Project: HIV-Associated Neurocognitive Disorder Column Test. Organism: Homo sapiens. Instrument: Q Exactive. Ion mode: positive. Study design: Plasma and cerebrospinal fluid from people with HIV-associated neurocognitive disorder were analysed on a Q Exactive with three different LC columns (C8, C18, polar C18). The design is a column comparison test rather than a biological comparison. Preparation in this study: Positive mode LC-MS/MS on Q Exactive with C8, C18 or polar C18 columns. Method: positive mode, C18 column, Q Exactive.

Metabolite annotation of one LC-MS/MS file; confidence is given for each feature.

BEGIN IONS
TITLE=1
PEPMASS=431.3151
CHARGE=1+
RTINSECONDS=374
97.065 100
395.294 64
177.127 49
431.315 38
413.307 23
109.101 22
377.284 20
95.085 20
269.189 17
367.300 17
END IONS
C27H42O4, seen as [M+H]+; assigned to CC(CCCC(C)C1CCC2C3C(O)CC4=CC(=O)CCC4(C)C3CCC12C)C(=O)O. Class: Steroids and steroid derivatives.
Candidates for C27H42O4 [M+H]+, with the chance of each: CC(CCCC(C)C1CCC2C3C(O)CC4=CC(=O)CCC4(C)C3CCC12C)C(=O)O, p=95%; none of these, p=5%
Fragment ions: m/z 431.315 C27H43O4+ (precursor); m/z 395.294 C27H39O2+ (2 H2O lost); m/z 377.284 C27H37O+ (3 H2O lost); m/z 367.300 C26H39O+ (CH2O2 + H2O lost); m/z 269.189 C19H25O+ (C8H18O3 lost); m/z 177.127 C12H17O+; m/z 109.101 C8H13+; m/z 97.065 C6H9O+; m/z 95.085 C7H11+

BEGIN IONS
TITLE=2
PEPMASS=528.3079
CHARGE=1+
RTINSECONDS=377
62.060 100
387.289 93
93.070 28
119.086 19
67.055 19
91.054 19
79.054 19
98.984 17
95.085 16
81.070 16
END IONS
Lipid: LPE 22:5 (C27H46NO7P, [M+H]+).
Fragment ions: m/z 387.289 C25H39O3+ (C2H8NO4P lost); m/z 119.086 C9H11+; m/z 98.984 H4O4P+; m/z 95.085 C7H11+; m/z 93.070 C7H9+; m/z 91.054 C7H7+; m/z 81.070 C6H9+; m/z 79.054 C6H7+; m/z 67.055 C5H7+; m/z 62.060 C2H8NO+

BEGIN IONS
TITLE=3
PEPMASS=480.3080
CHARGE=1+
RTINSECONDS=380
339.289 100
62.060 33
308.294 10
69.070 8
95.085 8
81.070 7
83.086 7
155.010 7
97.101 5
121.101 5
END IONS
Level 3: LPE 18:1 | C23H46NO7P | [M+H]+.
Fragment ions: m/z 339.289 C21H39O3+ (C2H8NO4P lost); m/z 308.294 C20H38NO+ (C3H9O6P lost); m/z 155.010 C3H8O5P+; m/z 121.101 C9H13+; m/z 97.101 C7H13+; m/z 95.085 C7H11+; m/z 83.086 C6H11+; m/z 81.070 C6H9+; m/z 69.070 C5H9+; m/z 62.060 C2H8NO+

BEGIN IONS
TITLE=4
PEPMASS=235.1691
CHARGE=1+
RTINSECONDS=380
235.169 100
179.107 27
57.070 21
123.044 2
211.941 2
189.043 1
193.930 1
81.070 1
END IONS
Ion formula C15H23O2+; adduct and structure open.
Fragment ions: m/z 235.169 C15H23O2+ (precursor); m/z 179.107 C11H15O2+ (C4H8 lost); m/z 123.044 C7H7O2+ (C8H16 lost); m/z 57.070 C4H9+ (C11H14O2 lost)

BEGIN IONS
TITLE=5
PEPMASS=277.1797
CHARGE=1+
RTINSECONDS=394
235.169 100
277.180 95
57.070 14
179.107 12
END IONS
Ion formula C17H25O3+; adduct and structure open.
Fragment ions: m/z 277.180 C17H25O3+ (precursor); m/z 235.169 C15H23O2+ (C2H2O lost); m/z 179.107 C11H15O2+ (C6H10O lost); m/z 57.070 C4H9+

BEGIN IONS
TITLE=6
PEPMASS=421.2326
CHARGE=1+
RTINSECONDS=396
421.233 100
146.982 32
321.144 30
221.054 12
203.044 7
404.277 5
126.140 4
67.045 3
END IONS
Ion C18H39NaO7P+, likely [M+Na]+ of C18H39O7P; structure open. Class: Organic phosphoric acids and derivatives.
Candidates for C18H39O7P [M+Na]+, with the chance of each: Tri(butoxyethyl)phosphate, CCCCOCCOP(=O)(OCCOCCCC)OCCOCCCC, p=17%; none of these, p=83%
Fragment ions: m/z 421.233 C18H39NaO7P+ (precursor); m/z 321.144 C12H27NaO6P+ (C6H12O lost); m/z 221.054 C6H15NaO5P+; m/z 203.044 C6H13NaO4P+; m/z 146.982 C2H5NaO4P+

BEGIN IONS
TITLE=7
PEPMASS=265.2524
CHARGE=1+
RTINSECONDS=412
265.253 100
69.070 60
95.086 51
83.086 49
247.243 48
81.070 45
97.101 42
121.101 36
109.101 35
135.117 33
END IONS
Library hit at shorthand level: FA 18:1 | C18H34O2 | [M+H-H2O]+. The chain is known only by its carbons and double bonds. Belongs to fatty acid.
Fragment ions: m/z 265.253 C18H33O+ (precursor); m/z 247.243 C18H31+ (H2O lost); m/z 135.117 C10H15+ (C8H18O lost); m/z 121.101 C9H13+ (C9H20O lost); m/z 109.101 C8H13+ (C10H20O lost); m/z 97.101 C7H13+ (C11H20O lost); m/z 95.086 C7H11+ (C11H22O lost); m/z 83.086 C6H11+ (C12H22O lost); m/z 81.070 C6H9+ (C12H24O lost); m/z 69.070 C5H9+ (C13H24O lost)

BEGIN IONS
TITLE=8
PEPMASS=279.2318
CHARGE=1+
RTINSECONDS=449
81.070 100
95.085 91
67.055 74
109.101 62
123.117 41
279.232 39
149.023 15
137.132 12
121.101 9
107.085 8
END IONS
Ion formula C18H31O2+; adduct and structure open. Class: Fatty Acyls.
Fragment ions: m/z 279.232 C18H31O2+ (precursor); m/z 137.132 C10H17+ (C8H14O2 lost); m/z 123.117 C9H15+ (C9H16O2 lost); m/z 121.101 C9H13+ (C9H18O2 lost); m/z 109.101 C8H13+ (C10H18O2 lost); m/z 107.085 C8H11+ (C10H20O2 lost); m/z 95.085 C7H11+ (C11H20O2 lost); m/z 81.070 C6H9+ (C12H22O2 lost); m/z 67.055 C5H7+

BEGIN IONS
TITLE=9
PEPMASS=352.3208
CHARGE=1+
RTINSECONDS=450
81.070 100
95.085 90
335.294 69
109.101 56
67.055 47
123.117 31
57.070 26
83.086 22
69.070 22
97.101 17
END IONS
Ion C22H42NO2+, likely [M+NH4]+ of C22H38O2; structure open. Class: Fatty Acyls.
Fragment ions: m/z 335.294 C22H39O2+ (NH3 lost); m/z 123.117 C9H15+; m/z 109.101 C8H13+; m/z 97.101 C7H13+; m/z 95.085 C7H11+; m/z 83.086 C6H11+; m/z 81.070 C6H9+; m/z 69.070 C5H9+; m/z 67.055 C5H7+; m/z 57.070 C4H9+

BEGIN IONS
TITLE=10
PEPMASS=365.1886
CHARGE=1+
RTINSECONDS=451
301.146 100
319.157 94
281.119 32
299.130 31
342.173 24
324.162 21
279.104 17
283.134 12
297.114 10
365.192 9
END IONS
Unknown.

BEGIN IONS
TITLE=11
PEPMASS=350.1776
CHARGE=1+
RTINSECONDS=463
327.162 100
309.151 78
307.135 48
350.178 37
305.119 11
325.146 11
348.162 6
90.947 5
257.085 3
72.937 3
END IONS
Unknown.

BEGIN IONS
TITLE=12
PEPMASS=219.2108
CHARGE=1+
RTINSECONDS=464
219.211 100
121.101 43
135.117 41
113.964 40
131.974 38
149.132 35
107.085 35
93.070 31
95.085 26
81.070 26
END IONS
Ion formula C16H27+; adduct and structure open.
Fragment ions: m/z 219.211 C16H27+ (precursor); m/z 149.132 C11H17+ (C5H10 lost); m/z 135.117 C10H15+ (C6H12 lost); m/z 121.101 C9H13+ (C7H14 lost); m/z 107.085 C8H11+ (C8H16 lost); m/z 95.085 C7H11+ (C9H16 lost); m/z 93.070 C7H9+ (C9H18 lost); m/z 81.070 C6H9+ (C10H18 lost)

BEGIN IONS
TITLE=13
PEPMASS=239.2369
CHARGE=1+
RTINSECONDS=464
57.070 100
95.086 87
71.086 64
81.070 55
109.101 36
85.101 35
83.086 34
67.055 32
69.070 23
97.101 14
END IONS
Ion formula C16H31O+; adduct and structure open. Class: Fatty Acyls.
Fragment ions: m/z 109.101 C8H13+ (C8H18O lost); m/z 97.101 C7H13+ (C9H18O lost); m/z 95.086 C7H11+ (C9H20O lost); m/z 85.101 C6H13+ (C10H18O lost); m/z 83.086 C6H11+ (C10H20O lost); m/z 81.070 C6H9+ (C10H22O lost); m/z 71.086 C5H11+ (C11H20O lost); m/z 69.070 C5H9+ (C11H22O lost); m/z 67.055 C5H7+ (C11H24O lost); m/z 57.070 C4H9+ (C12H22O lost)

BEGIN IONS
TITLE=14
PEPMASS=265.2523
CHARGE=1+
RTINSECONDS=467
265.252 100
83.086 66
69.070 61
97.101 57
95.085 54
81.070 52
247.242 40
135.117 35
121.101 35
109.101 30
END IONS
Ion formula C18H33O+; adduct and structure open. Class: Fatty Acyls.
Fragment ions: m/z 265.252 C18H33O+ (precursor); m/z 247.242 C18H31+ (H2O lost); m/z 135.117 C10H15+ (C8H18O lost); m/z 121.101 C9H13+ (C9H20O lost); m/z 109.101 C8H13+ (C10H20O lost); m/z 97.101 C7H13+ (C11H20O lost); m/z 95.085 C7H11+ (C11H22O lost); m/z 83.086 C6H11+ (C12H22O lost); m/z 81.070 C6H9+ (C12H24O lost); m/z 69.070 C5H9+ (C13H24O lost)

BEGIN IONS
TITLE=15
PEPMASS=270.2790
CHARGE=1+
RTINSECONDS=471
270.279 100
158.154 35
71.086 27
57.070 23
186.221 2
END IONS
Ion C17H36NO+, likely [M+H]+ of C17H35NO; structure open.
Candidates for C17H35NO [M+H]+, with the chance of each: N,N-bis(2-ethylhexyl)formamide, CCCCC(CC)CN(C=O)CC(CC)CCCC, p=28%; N,N-dioctylformamide, CCCCCCCCN(C=O)CCCCCCCC, p=6%; N-octylnonanamide, CCCCCCCCNC(=O)CCCCCCCC, p=4%; none of these, p=62%
Fragment ions: m/z 270.279 C17H36NO+ (precursor); m/z 186.221 C12H28N+ (C5H8O lost); m/z 158.154 C9H20NO+ (C8H16 lost); m/z 71.086 C5H11+ (C12H25NO lost); m/z 57.070 C4H9+

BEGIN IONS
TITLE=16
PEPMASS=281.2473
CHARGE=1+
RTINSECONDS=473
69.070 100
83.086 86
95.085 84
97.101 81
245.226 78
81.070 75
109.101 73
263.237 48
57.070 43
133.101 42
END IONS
Ion formula C18H33O2+; adduct and structure open. Class: Fatty Acyls.
Fragment ions: m/z 263.237 C18H31O+ (H2O lost); m/z 245.226 C18H29+ (2 H2O lost); m/z 133.101 C10H13+ (C8H20O2 lost); m/z 109.101 C8H13+ (C10H20O2 lost); m/z 97.101 C7H13+ (C11H20O2 lost); m/z 95.085 C7H11+ (C11H22O2 lost); m/z 83.086 C6H11+ (C12H22O2 lost); m/z 81.070 C6H9+; m/z 69.070 C5H9+; m/z 57.070 C4H9+

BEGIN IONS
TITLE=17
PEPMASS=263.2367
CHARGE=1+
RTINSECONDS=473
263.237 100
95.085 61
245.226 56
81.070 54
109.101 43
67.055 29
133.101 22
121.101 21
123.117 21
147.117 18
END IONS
Ion formula C18H31O+; adduct and structure open. Class: Fatty Acyls.
Fragment ions: m/z 263.237 C18H31O+ (precursor); m/z 245.226 C18H29+ (H2O lost); m/z 147.117 C11H15+ (C7H16O lost); m/z 133.101 C10H13+ (C8H18O lost); m/z 123.117 C9H15+ (C9H16O lost); m/z 121.101 C9H13+ (C9H18O lost); m/z 109.101 C8H13+ (C10H18O lost); m/z 95.085 C7H11+ (C11H20O lost); m/z 81.070 C6H9+ (C12H22O lost); m/z 67.055 C5H7+ (C13H24O lost)

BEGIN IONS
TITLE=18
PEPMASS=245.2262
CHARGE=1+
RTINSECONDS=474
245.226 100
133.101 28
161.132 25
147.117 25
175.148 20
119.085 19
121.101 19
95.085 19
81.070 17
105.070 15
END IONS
Ion formula C18H29+; adduct and structure open.
Fragment ions: m/z 245.226 C18H29+ (precursor); m/z 175.148 C13H19+ (C5H10 lost); m/z 161.132 C12H17+ (C6H12 lost); m/z 147.117 C11H15+ (C7H14 lost); m/z 133.101 C10H13+ (C8H16 lost); m/z 121.101 C9H13+ (C9H16 lost); m/z 119.085 C9H11+ (C9H18 lost); m/z 105.070 C8H9+ (C10H20 lost); m/z 95.085 C7H11+ (C11H18 lost); m/z 81.070 C6H9+ (C12H20 lost)

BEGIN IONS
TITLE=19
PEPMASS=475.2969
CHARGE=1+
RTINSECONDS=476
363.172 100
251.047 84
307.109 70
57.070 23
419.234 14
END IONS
Ion C28H44O4P+, likely [M+H]+ of C28H43O4P; structure open. Class: Organic phosphoric acids and derivatives.
Candidates for C28H43O4P [M+H]+, with the chance of each: bis(2,4-ditert-butylphenyl) hydrogen phosphate, CC(C)(C)c1ccc(OP(=O)(O)Oc2ccc(C(C)(C)C)cc2C(C)(C)C)c(C(C)(C)C)c1, p=42%; none of these, p=58%
Fragment ions: m/z 419.234 C24H36O4P+ (C4H8 lost); m/z 363.172 C20H28O4P+ (C8H16 lost); m/z 307.109 C16H20O4P+ (C12H24 lost); m/z 251.047 C12H12O4P+; m/z 57.070 C4H9+

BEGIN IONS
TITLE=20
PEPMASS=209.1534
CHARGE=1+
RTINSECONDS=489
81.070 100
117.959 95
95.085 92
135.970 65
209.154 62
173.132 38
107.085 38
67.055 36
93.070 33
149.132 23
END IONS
Ion formula C13H21O2+; adduct and structure open.
Fragment ions: m/z 209.154 C13H21O2+ (precursor); m/z 173.132 C13H17+ (2 H2O lost); m/z 149.132 C11H17+ (C2H4O2 lost); m/z 107.085 C8H11+ (C5H10O2 lost); m/z 95.085 C7H11+ (C6H10O2 lost); m/z 93.070 C7H9+ (C6H12O2 lost); m/z 81.070 C6H9+ (C7H12O2 lost); m/z 67.055 C5H7+ (C8H14O2 lost)

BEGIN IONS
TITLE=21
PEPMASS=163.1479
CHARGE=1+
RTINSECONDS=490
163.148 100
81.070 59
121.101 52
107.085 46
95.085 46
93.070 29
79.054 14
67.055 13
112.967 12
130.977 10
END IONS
Ion formula C12H19+; adduct and structure open.
Fragment ions: m/z 163.148 C12H19+ (precursor); m/z 121.101 C9H13+ (C3H6 lost); m/z 107.085 C8H11+ (C4H8 lost); m/z 95.085 C7H11+ (C5H8 lost); m/z 93.070 C7H9+ (C5H10 lost); m/z 81.070 C6H9+ (C6H10 lost); m/z 79.054 C6H7+ (C6H12 lost); m/z 67.055 C5H7+ (C7H12 lost)

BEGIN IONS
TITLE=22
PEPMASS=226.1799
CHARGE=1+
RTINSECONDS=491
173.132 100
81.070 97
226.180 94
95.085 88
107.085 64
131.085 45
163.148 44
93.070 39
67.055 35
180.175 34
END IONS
Ion formula C13H24NO2+; adduct and structure open.
Fragment ions: m/z 226.180 C13H24NO2+ (precursor); m/z 180.175 C12H22N+ (CH2O2 lost); m/z 173.132 C13H17+ (2 H2O + NH3 lost); m/z 163.148 C12H19+ (CH5NO2 lost); m/z 131.085 C10H11+ (C3H13NO2 lost); m/z 107.085 C8H11+ (C5H13NO2 lost); m/z 95.085 C7H11+ (C6H13NO2 lost); m/z 93.070 C7H9+ (C6H15NO2 lost); m/z 81.070 C6H9+ (C7H15NO2 lost); m/z 67.055 C5H7+ (C8H17NO2 lost)

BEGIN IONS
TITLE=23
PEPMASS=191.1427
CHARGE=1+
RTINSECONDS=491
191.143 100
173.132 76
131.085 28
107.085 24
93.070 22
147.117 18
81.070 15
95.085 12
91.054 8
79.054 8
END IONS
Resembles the [M+H]+ spectrum of b-Caryophyllene oxide (C=C1CCC2OC2(C)CCC2C1CC2(C)C, m/z 221.1900); the precursor differs by -C2H6. Likely C13H18O, observed as [M+H]+. Treat the relationship as a lead only.
Fragment ions: m/z 191.143 C13H19O+ (precursor); m/z 173.132 C13H17+ (H2O lost); m/z 147.117 C11H15+ (C2H4O lost); m/z 131.085 C10H11+ (C3H8O lost); m/z 107.085 C8H11+ (C5H8O lost); m/z 95.085 C7H11+ (C6H8O lost); m/z 93.070 C7H9+ (C6H10O lost); m/z 91.054 C7H7+ (C6H12O lost); m/z 81.070 C6H9+ (C7H10O lost); m/z 79.054 C6H7+ (C7H12O lost)

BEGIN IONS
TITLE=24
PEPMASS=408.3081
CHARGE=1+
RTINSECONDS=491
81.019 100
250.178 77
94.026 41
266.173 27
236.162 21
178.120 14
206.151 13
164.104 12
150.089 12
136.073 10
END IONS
No annotation.

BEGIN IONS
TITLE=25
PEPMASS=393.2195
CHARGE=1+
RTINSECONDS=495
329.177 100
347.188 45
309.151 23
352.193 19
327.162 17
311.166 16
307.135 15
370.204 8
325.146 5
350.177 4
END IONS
No annotation.

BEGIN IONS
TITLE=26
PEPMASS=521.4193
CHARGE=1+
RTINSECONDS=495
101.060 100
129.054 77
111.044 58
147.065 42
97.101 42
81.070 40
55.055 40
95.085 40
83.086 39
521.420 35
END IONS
Ion C32H57O5+, likely [M+H]+ of C32H56O5; structure open.
Fragment ions: m/z 521.420 C32H57O5+ (precursor); m/z 147.065 C6H11O4+; m/z 129.054 C6H9O3+; m/z 111.044 C6H7O2+; m/z 101.060 C5H9O2+; m/z 97.101 C7H13+; m/z 95.085 C7H11+; m/z 83.086 C6H11+; m/z 81.070 C6H9+; m/z 55.055 C4H7+

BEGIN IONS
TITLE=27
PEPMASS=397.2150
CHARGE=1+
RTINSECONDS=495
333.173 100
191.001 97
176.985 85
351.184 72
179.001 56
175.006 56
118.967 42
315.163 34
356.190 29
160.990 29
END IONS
Not annotated.

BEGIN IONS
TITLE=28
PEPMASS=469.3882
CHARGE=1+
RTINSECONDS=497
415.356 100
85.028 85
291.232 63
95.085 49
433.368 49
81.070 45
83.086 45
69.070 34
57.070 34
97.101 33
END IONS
Formula C28H52O5 ([M+H]+), rings plus double bonds: 3. No structure assigned.
Fragment ions: m/z 433.368 C28H49O3+ (2 H2O lost); m/z 415.356 C28H47O2+ (3 H2O lost); m/z 97.101 C7H13+; m/z 95.085 C7H11+; m/z 85.028 C4H5O2+; m/z 83.086 C6H11+; m/z 81.070 C6H9+; m/z 69.070 C5H9+; m/z 57.070 C4H9+

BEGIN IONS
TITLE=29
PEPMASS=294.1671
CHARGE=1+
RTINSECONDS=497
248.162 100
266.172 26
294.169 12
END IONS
Ion formula C14H25NNaO4+; adduct and structure open.
Fragment ions: m/z 294.169 C14H25NNaO4+ (precursor); m/z 266.172 C13H25NNaO3+ (CO lost); m/z 248.162 C13H23NNaO2+ (CH2O2 lost)

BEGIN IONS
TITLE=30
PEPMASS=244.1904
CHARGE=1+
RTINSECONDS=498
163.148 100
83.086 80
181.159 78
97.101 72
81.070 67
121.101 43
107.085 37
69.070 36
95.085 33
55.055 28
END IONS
Ion formula C13H26NO3+; adduct and structure open.
Fragment ions: m/z 181.159 C12H21O+ (CH5NO2 lost); m/z 163.148 C12H19+ (CH7NO3 lost); m/z 121.101 C9H13+ (C4H13NO3 lost); m/z 107.085 C8H11+ (C5H15NO3 lost); m/z 97.101 C7H13+ (C6H13NO3 lost); m/z 95.085 C7H11+ (C6H15NO3 lost); m/z 83.086 C6H11+ (C7H15NO3 lost); m/z 81.070 C6H9+ (C7H17NO3 lost); m/z 69.070 C5H9+ (C8H17NO3 lost); m/z 55.055 C4H7+ (C9H19NO3 lost)

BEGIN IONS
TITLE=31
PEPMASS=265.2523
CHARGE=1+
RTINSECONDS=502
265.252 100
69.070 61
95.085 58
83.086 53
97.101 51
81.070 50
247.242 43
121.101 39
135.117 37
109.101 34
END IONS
Ion formula C18H33O+; adduct and structure open. Class: Fatty Acyls.
Fragment ions: m/z 265.252 C18H33O+ (precursor); m/z 247.242 C18H31+ (H2O lost); m/z 135.117 C10H15+ (C8H18O lost); m/z 121.101 C9H13+ (C9H20O lost); m/z 109.101 C8H13+ (C10H20O lost); m/z 97.101 C7H13+ (C11H20O lost); m/z 95.085 C7H11+ (C11H22O lost); m/z 83.086 C6H11+ (C12H22O lost); m/z 81.070 C6H9+ (C12H24O lost); m/z 69.070 C5H9+ (C13H24O lost)

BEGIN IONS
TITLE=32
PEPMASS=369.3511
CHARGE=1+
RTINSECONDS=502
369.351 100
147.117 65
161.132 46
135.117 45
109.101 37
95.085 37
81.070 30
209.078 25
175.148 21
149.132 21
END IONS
Ion formula C27H45+; adduct and structure open. Class: Steroids and steroid derivatives.
Fragment ions: m/z 369.351 C27H45+ (precursor); m/z 175.148 C13H19+ (C14H26 lost); m/z 161.132 C12H17+; m/z 149.132 C11H17+; m/z 147.117 C11H15+; m/z 135.117 C10H15+; m/z 109.101 C8H13+; m/z 95.085 C7H11+; m/z 81.070 C6H9+

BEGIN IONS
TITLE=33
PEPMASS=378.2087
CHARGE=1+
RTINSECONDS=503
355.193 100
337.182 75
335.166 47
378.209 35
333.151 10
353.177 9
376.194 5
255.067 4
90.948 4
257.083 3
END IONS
Not annotated.

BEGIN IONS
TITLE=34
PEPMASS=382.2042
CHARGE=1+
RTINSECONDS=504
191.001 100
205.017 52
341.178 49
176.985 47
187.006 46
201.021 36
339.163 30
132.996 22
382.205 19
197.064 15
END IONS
No confident match or formula.

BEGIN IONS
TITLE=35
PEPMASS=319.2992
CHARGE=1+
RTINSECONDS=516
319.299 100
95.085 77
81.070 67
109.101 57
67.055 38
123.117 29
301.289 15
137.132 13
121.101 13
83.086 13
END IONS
Ion formula C22H39O+; adduct and structure open. Class: Fatty Acyls.
Fragment ions: m/z 319.299 C22H39O+ (precursor); m/z 301.289 C22H37+ (H2O lost); m/z 137.132 C10H17+ (C12H22O lost); m/z 123.117 C9H15+ (C13H24O lost); m/z 121.101 C9H13+ (C13H26O lost); m/z 109.101 C8H13+; m/z 95.085 C7H11+; m/z 83.086 C6H11+; m/z 81.070 C6H9+; m/z 67.055 C5H7+

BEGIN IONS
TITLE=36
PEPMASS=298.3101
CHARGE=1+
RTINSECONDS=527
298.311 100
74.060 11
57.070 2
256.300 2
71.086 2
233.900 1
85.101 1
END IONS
Ion C19H40NO+, likely [M+H]+ of C19H39NO; structure open.
Candidates for C19H39NO [M+H]+, with the chance of each: N-hexadecyl-N-methylacetamide, CCCCCCCCCCCCCCCCN(C)C(C)=O, p=18%; none of these, p=82%
Fragment ions: m/z 298.311 C19H40NO+ (precursor); m/z 256.300 C17H38N+ (C2H2O lost); m/z 85.101 C6H13+; m/z 74.060 C3H8NO+; m/z 71.086 C5H11+; m/z 57.070 C4H9+

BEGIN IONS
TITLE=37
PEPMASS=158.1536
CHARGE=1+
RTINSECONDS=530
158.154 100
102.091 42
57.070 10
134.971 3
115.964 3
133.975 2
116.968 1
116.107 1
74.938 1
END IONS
Ion C9H20NO+, likely [M+H]+ of C9H19NO; structure open.
Fragment ions: m/z 158.154 C9H20NO+ (precursor); m/z 102.091 C5H12NO+ (C4H8 lost); m/z 57.070 C4H9+ (C5H11NO lost)

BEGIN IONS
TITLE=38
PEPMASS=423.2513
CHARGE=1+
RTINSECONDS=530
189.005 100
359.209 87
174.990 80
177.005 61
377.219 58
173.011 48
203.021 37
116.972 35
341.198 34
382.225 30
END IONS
Unknown.
